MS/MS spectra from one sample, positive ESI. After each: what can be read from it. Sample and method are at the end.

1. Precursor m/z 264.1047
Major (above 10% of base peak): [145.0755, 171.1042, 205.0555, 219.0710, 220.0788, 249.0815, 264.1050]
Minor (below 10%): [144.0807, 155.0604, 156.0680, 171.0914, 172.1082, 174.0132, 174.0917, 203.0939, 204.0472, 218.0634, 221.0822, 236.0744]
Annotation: Ion C14H18NO2S+, likely [M+H]+ of C14H17NO2S; structure open. Likely class: Naphthalenes. Observed at 21.1 min.
Assigned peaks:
- 264.1050 C14H18NO2S+ (precursor)
- 220.0788 C12H14NOS+ loss of C2H4O
- 218.0634 C12H12NOS+ loss of C2H6O
- 204.0472 C11H10NOS+ loss of C3H8O
- 144.0807 C10H10N+

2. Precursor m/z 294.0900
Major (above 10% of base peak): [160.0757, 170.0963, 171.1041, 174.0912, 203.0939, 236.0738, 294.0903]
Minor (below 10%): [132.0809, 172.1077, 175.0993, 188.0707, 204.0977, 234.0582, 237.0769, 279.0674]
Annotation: Ion C13H16N3O3S+, likely [M+H]+ of C13H15N3O3S; structure open. Likely class: Naphthalenes. Observed at 21.1 min.
Assigned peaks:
- 294.0903 C13H16N3O3S+ (precursor)
- 234.0582 C12H12NO2S+ loss of CH4N2O
- 160.0757 C10H10NO+
- 132.0809 C9H10N+
Ranked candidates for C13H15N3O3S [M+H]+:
- CN(C)c1cccc2c(S(=O)(=O)NNC=O)cccc12 (in silico) 0.13
- something else 0.87

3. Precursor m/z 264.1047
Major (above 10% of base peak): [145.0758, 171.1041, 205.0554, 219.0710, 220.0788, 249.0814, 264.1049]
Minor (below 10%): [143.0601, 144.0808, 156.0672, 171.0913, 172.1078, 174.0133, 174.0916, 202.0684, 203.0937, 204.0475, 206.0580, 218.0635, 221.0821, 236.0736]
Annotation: Ion C14H18NO2S+, likely [M+H]+ of C14H17NO2S; structure open. Likely class: Naphthalenes. Observed at 21.1 min.
Assigned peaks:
- 264.1049 C14H18NO2S+ (precursor)
- 220.0788 C12H14NOS+ loss of C2H4O
- 218.0635 C12H12NOS+ loss of C2H6O
- 204.0475 C11H10NOS+ loss of C3H8O
- 144.0808 C10H10N+

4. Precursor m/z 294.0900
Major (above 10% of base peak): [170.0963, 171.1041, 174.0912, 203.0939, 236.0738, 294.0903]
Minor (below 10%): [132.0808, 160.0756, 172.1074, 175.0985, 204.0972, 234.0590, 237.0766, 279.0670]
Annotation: Ion C13H16N3O3S+, likely [M+H]+ of C13H15N3O3S; structure open. Likely class: Naphthalenes. Observed at 21.1 min.
Assigned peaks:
- 294.0903 C13H16N3O3S+ (precursor)
- 234.0590 C12H12NO2S+ loss of CH4N2O
- 160.0756 C10H10NO+
- 132.0808 C9H10N+
Ranked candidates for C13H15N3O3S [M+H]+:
- CN(C)c1cccc2c(S(=O)(=O)NNC=O)cccc12 (in silico) 0.13
- something else 0.87

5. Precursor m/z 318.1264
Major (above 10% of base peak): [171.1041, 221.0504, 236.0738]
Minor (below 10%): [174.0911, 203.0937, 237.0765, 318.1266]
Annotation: Level 4: C16H19N3O2S | [M+H]+. Observed at 21.1 min.

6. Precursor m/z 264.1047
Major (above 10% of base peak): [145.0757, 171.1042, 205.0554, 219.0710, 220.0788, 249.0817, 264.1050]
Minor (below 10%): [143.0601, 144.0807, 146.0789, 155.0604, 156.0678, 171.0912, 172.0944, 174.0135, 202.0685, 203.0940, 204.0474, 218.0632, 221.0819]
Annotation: Ion C14H18NO2S+, likely [M+H]+ of C14H17NO2S; structure open. Likely class: Naphthalenes. Observed at 21.1 min.
Assigned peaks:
- 264.1050 C14H18NO2S+ (precursor)
- 220.0788 C12H14NOS+ loss of C2H4O
- 218.0632 C12H12NOS+ loss of C2H6O
- 204.0474 C11H10NOS+ loss of C3H8O
- 144.0807 C10H10N+

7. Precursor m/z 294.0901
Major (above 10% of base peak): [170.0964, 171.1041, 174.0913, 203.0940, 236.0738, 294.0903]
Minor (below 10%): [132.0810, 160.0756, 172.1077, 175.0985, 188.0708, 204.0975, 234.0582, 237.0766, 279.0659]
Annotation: Ion C13H16N3O3S+, likely [M+H]+ of C13H15N3O3S; structure open. Likely class: Naphthalenes. Observed at 21.1 min.
Assigned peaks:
- 294.0903 C13H16N3O3S+ (precursor)
- 160.0756 C10H10NO+
- 132.0810 C9H10N+
Ranked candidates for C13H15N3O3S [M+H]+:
- CN(C)c1cccc2c(S(=O)(=O)NNC=O)cccc12 (in silico) 0.13
- something else 0.87

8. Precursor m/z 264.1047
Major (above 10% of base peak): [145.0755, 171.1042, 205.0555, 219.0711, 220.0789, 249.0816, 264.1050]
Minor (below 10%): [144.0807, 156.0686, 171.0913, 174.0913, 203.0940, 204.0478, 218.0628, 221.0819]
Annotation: Ion C14H18NO2S+, likely [M+H]+ of C14H17NO2S; structure open. Likely class: Naphthalenes. Observed at 21.1 min.
Assigned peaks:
- 264.1050 C14H18NO2S+ (precursor)
- 220.0789 C12H14NOS+ loss of C2H4O
- 218.0628 C12H12NOS+ loss of C2H6O
- 204.0478 C11H10NOS+ loss of C3H8O
- 144.0807 C10H10N+

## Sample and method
Source given for the study: environmental samples
Sample metadata: method: carbonyl derivatization
Title: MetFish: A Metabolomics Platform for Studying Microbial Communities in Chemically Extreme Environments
